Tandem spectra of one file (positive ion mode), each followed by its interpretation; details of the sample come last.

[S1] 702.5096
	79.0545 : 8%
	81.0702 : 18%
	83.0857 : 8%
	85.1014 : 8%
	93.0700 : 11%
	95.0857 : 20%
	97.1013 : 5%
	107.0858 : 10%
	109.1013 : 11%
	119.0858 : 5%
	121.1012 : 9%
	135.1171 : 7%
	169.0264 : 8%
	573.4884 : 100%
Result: Composition C38H73NO8P+; not identified further. Likely class: Glycerophospholipids. Estimated probability 0.99. It comes off at 5.8 min.
Peaks: 79.0545 C6H7+; 81.0702 C6H9+; 83.0857 C6H11+; 85.1014 C6H13+; 93.0700 C7H9+; 95.0857 C7H11+; 97.1013 C7H13+; 107.0858 C8H11+; 109.1013 C8H13+; 119.0858 C9H11+; 121.1012 C9H13+; 135.1171 C10H15+; 169.0264 C4H10O5P+; 573.4884 C37H65O4+

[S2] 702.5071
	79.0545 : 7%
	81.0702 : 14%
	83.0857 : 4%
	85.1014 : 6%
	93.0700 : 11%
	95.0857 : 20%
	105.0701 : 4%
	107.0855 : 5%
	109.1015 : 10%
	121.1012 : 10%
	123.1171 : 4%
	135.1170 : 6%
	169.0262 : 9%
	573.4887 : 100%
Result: Composition C38H73NO8P+; not identified further. Estimated probability 0.99. It comes off at 5.9 min.
Peaks: 79.0545 C6H7+; 81.0702 C6H9+; 83.0857 C6H11+; 85.1014 C6H13+; 93.0700 C7H9+; 95.0857 C7H11+; 105.0701 C8H9+; 107.0855 C8H11+; 109.1015 C8H13+; 121.1012 C9H13+; 135.1170 C10H15+; 169.0262 C4H10O5P+; 573.4887 C37H65O4+

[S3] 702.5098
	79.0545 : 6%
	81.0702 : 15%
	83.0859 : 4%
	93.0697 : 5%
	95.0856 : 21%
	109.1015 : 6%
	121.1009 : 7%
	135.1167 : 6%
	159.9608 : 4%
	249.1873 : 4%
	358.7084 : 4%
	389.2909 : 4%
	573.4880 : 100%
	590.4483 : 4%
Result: Composition C38H73NO8P+; not identified further. Estimated probability 0.94. It comes off at 5.9 min.
Peaks: 79.0545 C6H7+; 81.0702 C6H9+; 83.0859 C6H11+; 93.0697 C7H9+; 95.0856 C7H11+; 109.1015 C8H13+; 121.1009 C9H13+; 135.1167 C10H15+; 573.4880 C37H65O4+

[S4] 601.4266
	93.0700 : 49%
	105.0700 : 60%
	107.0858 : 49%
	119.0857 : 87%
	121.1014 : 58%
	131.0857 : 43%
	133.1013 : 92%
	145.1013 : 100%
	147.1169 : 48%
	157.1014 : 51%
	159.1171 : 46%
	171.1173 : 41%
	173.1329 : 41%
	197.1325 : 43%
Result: Composition C40H57O4+; not identified further. Estimated probability 1.00. It comes off at 6.0 min.
Peaks: 93.0700 C7H9+; 105.0700 C8H9+; 107.0858 C8H11+; 119.0857 C9H11+; 121.1014 C9H13+; 131.0857 C10H11+; 133.1013 C10H13+; 145.1013 C11H13+; 147.1169 C11H15+; 157.1014 C12H13+; 159.1171 C12H15+; 171.1173 C13H15+; 173.1329 C13H17+; 197.1325 C15H17+

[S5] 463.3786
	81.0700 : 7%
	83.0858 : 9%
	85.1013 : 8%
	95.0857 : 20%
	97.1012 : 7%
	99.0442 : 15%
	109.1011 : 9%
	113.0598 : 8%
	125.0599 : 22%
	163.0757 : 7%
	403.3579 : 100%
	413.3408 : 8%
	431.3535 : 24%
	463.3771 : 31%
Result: Composition C29H51O4+; not identified further. Estimated probability 0.98. It comes off at 5.9 min.
Peaks: 81.0700 C6H9+; 83.0858 C6H11+; 85.1013 C6H13+; 95.0857 C7H11+; 97.1012 C7H13+; 99.0442 C5H7O2+; 109.1011 C8H13+; 113.0598 C6H9O2+; 125.0599 C7H9O2+; 163.0757 C10H11O2+; 403.3579 C27H47O2+ (loss of C2H4O2); 413.3408 C28H45O2+ (loss of CH6O2); 431.3535 C28H47O3+ (loss of CH4O); 463.3771 precursor

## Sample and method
Organism: Cucumis melo
Instrument: Q Exactive
Treatment: Pseudomonas 1606 and 3610 together
Material: leaf 4
Title: bacterized plants
